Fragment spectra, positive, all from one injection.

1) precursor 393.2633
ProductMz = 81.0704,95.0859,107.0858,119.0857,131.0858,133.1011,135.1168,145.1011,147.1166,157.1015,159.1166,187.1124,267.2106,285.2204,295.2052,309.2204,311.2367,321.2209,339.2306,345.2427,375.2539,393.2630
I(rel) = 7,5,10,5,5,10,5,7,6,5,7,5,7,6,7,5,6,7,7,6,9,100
label = C6H9+,C7H11+,C8H11+,C9H11+,C10H11+,C10H13+,C10H15+,C11H13+,C11H15+,C12H13+,C12H15+,C13H15O+,C20H27+,-,C21H27O+ (C2H10O4 lost),-,C22H31O+ (CH6O4 lost),C23H29O+ (H8O4 lost),-,C22H33O3+ (CH4O2 lost),C23H35O4+ (H2O lost),C23H37O5+ precursor
Result: Best ion formula, uncertain: C23H37O5+. (p = 0.67). tR 186 s.

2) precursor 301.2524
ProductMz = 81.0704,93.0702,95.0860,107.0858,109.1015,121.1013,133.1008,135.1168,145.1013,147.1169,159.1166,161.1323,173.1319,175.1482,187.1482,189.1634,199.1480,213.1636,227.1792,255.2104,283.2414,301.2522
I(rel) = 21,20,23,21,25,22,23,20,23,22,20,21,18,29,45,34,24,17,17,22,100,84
label = C6H9+,C7H9+,C7H11+,C8H11+,C8H13+,C9H13+,C10H13+,C10H15+,C11H13+,C11H15+,C12H15+,C12H17+,C13H17+,C13H19+,C14H19+,C14H21+,C15H19+,C16H21+ (C5H12O lost),C17H23+ (C4H10O lost),C19H27+ (C2H6O lost),C21H31+ (H2O lost),C21H33O+ precursor
Result: Level 3: related to the [M+H-H2O]+ ion of 22R-hydroxycholesterol (LMST01010086), CC(C)CCC(O)C(C)C1CCC2C3CC=C4CC(O)CCC4(C)C3CCC12C, with -C6H12 (-84.0939 Da). That gives C21H33O+. Treat the relationship as a lead only. tR 260 s.

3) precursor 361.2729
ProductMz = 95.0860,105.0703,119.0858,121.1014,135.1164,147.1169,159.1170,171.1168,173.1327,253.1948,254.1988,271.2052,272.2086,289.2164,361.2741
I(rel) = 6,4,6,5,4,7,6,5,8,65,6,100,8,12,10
label = C7H11+,C8H9+,C9H11+,C9H13+,C10H15+,C11H15+,C12H15+,C13H15+,C13H17+,-,-,C19H27O+ (C4H10O2 lost),-,C19H29O2+ (C4H8O lost),C23H37O3+ precursor
Result: The ion is C23H37O3+. Class: Steroids and steroid derivatives. (p = 0.99). tR 273 s.

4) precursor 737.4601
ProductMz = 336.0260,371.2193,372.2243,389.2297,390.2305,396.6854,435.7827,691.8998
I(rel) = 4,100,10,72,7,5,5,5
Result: Unknown. tR 205 s.

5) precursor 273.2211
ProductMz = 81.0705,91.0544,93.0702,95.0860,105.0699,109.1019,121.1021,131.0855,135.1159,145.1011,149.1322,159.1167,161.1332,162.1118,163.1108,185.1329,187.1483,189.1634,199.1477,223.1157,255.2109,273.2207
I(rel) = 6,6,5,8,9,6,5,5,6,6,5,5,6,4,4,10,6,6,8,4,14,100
label = C6H9+,C7H7+,C7H9+,C7H11+,C8H9+,C8H13+,C9H13+,C10H11+,-,C11H13+,C11H17+,C12H15+,C12H17+,-,-,C14H17+ (C5H12O lost),C14H19+ (C5H10O lost),C14H21+ (C5H8O lost),C15H19+ (C4H10O lost),-,C19H27+ (H2O lost),C19H29O+ precursor
Result: The ion is C19H29O+. (p = 1.00). tR 257 s.

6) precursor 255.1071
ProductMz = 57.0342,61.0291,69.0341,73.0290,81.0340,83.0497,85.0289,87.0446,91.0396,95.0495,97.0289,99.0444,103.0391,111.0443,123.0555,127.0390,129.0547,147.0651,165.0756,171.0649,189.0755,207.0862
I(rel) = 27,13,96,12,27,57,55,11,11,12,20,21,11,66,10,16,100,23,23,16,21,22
label = C3H5O+,C2H5O2+,C4H5O+,C3H5O2+,C5H5O+,C5H7O+,C4H5O2+,C4H7O2+,C3H7O3+,C6H7O+,C5H5O2+,C5H7O2+,C4H7O3+,C6H7O2+,-,C6H7O3+,C6H9O3+,C6H11O4+,C6H13O5+ (C3H6O3 lost),C8H11O4+ (CH8O4 lost),C8H13O5+ (CH6O3 lost),C8H15O6+ (CH4O2 lost)
Result: Likely formula C9H18O8 ([M+H]+, ion C9H19O8+). (p = 0.96). tR 22 s.
Possible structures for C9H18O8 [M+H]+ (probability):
O=C(CCO)OCC(O)C(O)C(O)C(O)CO (in silico): 10%
CC(O)C(=O)OCC(O)C(O)C(O)C(O)CO: 7%
CC(OCC(O)C(O)C(O)C(O)CO)C(=O)O: 4%
OCC(O)C(O)C1OC(CO)C(O)C(O)C1O: 3%
none of these: 76%

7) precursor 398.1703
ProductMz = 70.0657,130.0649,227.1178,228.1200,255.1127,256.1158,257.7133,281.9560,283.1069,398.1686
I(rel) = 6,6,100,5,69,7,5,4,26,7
label = C4H8N+,C9H8N+,C14H15N2O+,-,C15H15N2O2+,-,-,-,-,C21H24N3O5+ precursor
Result: Likely formula C21H23N3O5 ([M+H]+, ion C21H24N3O5+). Class: Carboxylic acids and derivatives. (p = 0.94). tR 207 s.

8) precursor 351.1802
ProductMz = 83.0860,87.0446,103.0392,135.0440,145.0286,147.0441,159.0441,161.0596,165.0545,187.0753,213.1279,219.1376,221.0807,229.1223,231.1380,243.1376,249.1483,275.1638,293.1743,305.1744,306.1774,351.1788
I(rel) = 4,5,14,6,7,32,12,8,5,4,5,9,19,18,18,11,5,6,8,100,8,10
label = C6H11+,C4H7O2+,C4H7O3+,C8H7O2+,C9H5O2+,C9H7O2+,C10H7O2+,C10H9O2+,C9H9O3+,C12H11O2+,C15H17O+,C14H19O2+,C12H13O4+,C15H17O2+,C15H19O2+,C16H19O2+,C15H21O3+,C17H23O3+ (C2H4O3 lost),C17H25O4+ (C2H2O2 lost),C18H25O4+ (CH2O2 lost),-,C19H27O6+ precursor
Result: The ion is C19H27O6+. (p = 0.99). tR 267 s.

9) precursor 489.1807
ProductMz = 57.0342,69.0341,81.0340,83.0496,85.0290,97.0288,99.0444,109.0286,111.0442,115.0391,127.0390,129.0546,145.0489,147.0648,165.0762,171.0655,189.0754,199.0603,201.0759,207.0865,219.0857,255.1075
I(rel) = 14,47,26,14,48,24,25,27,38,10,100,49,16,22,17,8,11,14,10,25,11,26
label = C3H5O+,C4H5O+,C5H5O+,C5H7O+,C4H5O2+,C5H5O2+,C5H7O2+,C6H5O2+,C6H7O2+,C5H7O3+,C6H7O3+,C6H9O3+,C6H9O4+,C6H11O4+,C6H13O5+,C8H11O4+,C8H13O5+,C9H11O5+,C9H13O5+,C8H15O6+,C9H15O6+,C9H19O8+
Result: Likely formula C18H32O15 ([M+H]+, ion C18H33O15+). (p = 0.95). tR 23 s.

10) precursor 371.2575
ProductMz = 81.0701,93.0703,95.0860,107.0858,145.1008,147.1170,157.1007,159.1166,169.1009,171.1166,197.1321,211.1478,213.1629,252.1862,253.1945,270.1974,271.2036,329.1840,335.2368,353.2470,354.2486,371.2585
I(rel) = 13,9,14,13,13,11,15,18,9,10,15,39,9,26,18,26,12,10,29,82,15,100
label = -,C7H9+,C7H11+,C8H11+,C11H13+,C11H15+,C12H13+,C12H15+,C13H13+,C13H15+,C15H17+,C16H19+,-,-,C19H25+,-,-,-,C24H31O+ (2 H2O lost),C24H33O2+ (H2O lost),-,C24H35O3+ precursor
Result: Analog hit: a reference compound | CC(C=CC(=O)O)C1CCC2C3C(O)CC4CC(O)CCC4(C)C3CCC12C | [M+H-H2O]+ | delta -2.0157 | -H2. Ion formula C24H35O3+. Treat the relationship as a lead only. tR 245 s.

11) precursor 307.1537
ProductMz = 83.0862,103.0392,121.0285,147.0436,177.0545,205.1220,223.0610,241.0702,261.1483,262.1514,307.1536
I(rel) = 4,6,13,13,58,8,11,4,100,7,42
label = C6H11+,C4H7O3+,C7H5O2+,C9H7O2+,C10H9O3+,C13H17O2+,C11H11O5+ (C6H12 lost),-,C16H21O3+ (CH2O2 lost),-,C17H23O5+ precursor
Result: The ion is C17H23O5+. (p = 0.99). tR 262 s.

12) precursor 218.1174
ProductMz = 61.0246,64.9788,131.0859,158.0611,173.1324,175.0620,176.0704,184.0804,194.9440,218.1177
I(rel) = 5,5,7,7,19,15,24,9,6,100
label = -,-,C10H11+ (C3H5NO2 lost),C10H8NO+ (C3H8O lost),-,C10H9NO2+•,C10H10NO2+ (C3H6 lost),-,-,C13H16NO2+ precursor
Result: The ion is C13H16NO2+. (p = 0.92). tR 187 s.

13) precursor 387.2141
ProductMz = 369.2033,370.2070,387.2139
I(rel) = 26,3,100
label = C21H30NaO4+ (H2O lost),-,C21H32NaO5+ precursor
Result: The ion is C21H32NaO5+. This ion alone may not settle the call. (p = 0.93). tR 210 s.

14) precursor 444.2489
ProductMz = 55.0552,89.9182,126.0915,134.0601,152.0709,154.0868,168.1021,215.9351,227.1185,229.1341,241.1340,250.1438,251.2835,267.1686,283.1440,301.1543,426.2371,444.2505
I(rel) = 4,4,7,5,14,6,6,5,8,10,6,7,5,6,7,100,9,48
label = C4H7+,-,C7H12NO+,C8H8NO+,C8H10NO2+,C8H12NO2+,C9H14NO2+,-,C14H15N2O+,C14H17N2O+,C15H17N2O+,C14H20NO3+,-,-,C17H19N2O2+,C17H21N2O3+,-,C24H34N3O5+ precursor
Result: Likely formula C24H33N3O5 ([M+H]+, ion C24H34N3O5+). Class: Tetrapyrroles and derivatives. (p = 0.86). tR 203 s.

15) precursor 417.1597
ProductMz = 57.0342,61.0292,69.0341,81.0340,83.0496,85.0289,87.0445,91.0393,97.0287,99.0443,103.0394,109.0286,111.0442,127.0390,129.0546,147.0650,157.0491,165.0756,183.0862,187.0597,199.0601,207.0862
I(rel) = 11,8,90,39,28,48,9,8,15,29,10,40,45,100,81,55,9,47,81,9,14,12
label = C3H5O+,C2H5O2+,C4H5O+,C5H5O+,C5H7O+,C4H5O2+,C4H7O2+,C3H7O3+,C5H5O2+,C5H7O2+,C4H7O3+,C6H5O2+,C6H7O2+,C6H7O3+,C6H9O3+,C6H11O4+,C7H9O4+,C6H13O5+,C6H15O6+,C8H11O5+,C9H11O5+,C8H15O6+
Result: Likely formula C15H28O13 ([M+H]+, ion C15H29O13+). (p = 0.97). tR 21 s.

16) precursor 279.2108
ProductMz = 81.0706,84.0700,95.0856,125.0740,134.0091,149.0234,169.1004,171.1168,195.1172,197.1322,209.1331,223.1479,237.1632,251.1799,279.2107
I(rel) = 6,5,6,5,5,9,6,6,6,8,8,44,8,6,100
label = C6H9+,-,C7H11+,-,-,-,C13H13+,C13H15+,C15H15+ (C6H12 lost),C15H17+ (C6H10 lost),C16H17+ (C5H10 lost),C17H19+ (C4H8 lost),C18H21+ (C3H6 lost),C19H23+ (C2H4 lost),C21H27+ precursor
Result: The ion is C21H27+. This ion alone may not settle the call. (p = 0.94). tR 219 s.

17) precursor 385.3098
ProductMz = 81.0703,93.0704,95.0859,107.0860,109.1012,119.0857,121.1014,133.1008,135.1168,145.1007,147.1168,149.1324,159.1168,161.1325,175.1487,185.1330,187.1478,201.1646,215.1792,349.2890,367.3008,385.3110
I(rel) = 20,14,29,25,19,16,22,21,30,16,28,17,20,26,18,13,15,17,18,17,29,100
label = C6H9+,C7H9+,C7H11+,C8H11+,C8H13+,C9H11+,C9H13+,C10H13+,C10H15+,C11H13+,C11H15+,C11H17+,C12H15+,C12H17+,C13H19+,C14H17+,C14H19+,C15H21+,C16H23+,C26H37+ (2 H2O lost),C26H39O+ (H2O lost),C26H41O2+ precursor
Result: The ion is C26H41O2+. Class: Steroids and steroid derivatives. (p = 1.00). tR 258 s.

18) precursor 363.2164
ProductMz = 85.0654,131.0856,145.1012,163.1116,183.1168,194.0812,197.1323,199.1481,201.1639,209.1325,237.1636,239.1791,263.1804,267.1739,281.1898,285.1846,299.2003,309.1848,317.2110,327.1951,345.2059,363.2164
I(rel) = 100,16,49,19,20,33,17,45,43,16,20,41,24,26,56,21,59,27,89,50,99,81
label = C5H9O+,C10H11+,C11H13+,C11H15O+,C14H15+,-,C15H17+,C15H19+,C15H21+,-,C18H21+,C18H23+,C20H23+,C19H23O+ (C2H8O4 lost),C20H25O+ (CH6O4 lost),C19H25O2+ (C2H6O3 lost),C20H27O2+ (CH2O2 + H2O lost),C21H25O2+ (3 H2O lost),C20H29O3+ (CH2O2 lost),C21H27O3+ (2 H2O lost),C21H29O4+ (H2O lost),C21H31O5+ precursor
Result: The ion is C21H31O5+. Class: Steroids and steroid derivatives. (p = 0.93). tR 173 s.

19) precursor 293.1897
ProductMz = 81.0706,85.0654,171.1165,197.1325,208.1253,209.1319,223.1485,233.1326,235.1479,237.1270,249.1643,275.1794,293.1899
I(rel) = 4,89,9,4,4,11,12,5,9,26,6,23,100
label = C6H9+,C5H9O+,C13H15+,C15H17+ (C6H8O lost),-,C16H17+ (C5H8O lost),C17H19+ (C4H6O lost),C18H17+ (C3H8O lost),C18H19+ (C3H6O lost),C17H17O+ (C4H8 lost),C19H21+ (C2H4O lost),C21H23+ (H2O lost),C21H25O+ precursor
Result: Best ion formula, uncertain: C21H25O+. (p = 0.74). tR 158 s.

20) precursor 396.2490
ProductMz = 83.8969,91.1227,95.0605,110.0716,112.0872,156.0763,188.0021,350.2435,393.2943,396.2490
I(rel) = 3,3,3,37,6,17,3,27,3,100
label = -,-,C5H7N2+,C5H8N3+,C5H10N3+,C6H10N3O2+,-,C19H32N3O3+ (CH2O2 lost),-,C20H34N3O5+ precursor
Result: Likely formula C20H33N3O5 ([M+H]+, ion C20H34N3O5+). Class: Carboxylic acids and derivatives. (p = 0.95). tR 206 s.
Possible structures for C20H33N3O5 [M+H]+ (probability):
O=C(O)CCCCCCCCCCCCC(=O)NC(Cc1cnc[nH]1)C(=O)O (in silico): 20%
none of these: 80%

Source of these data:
Organism or sample type: Rattus norvegicus
Instrument: Q Exactive
Material: feces
Treatment: prebiotic diet (GOS and polydextrose)
Sleep: sleep deprivation
Time: time point 3
Latitude and longitude as deposited: 42.06 N, 87.67 W
Extract: methanol-water methanol-water (1:1)
Strain: Sprague Dawley
Method: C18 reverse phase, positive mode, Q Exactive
Data set: ONR Primary - Stool and Plasma
Keywords: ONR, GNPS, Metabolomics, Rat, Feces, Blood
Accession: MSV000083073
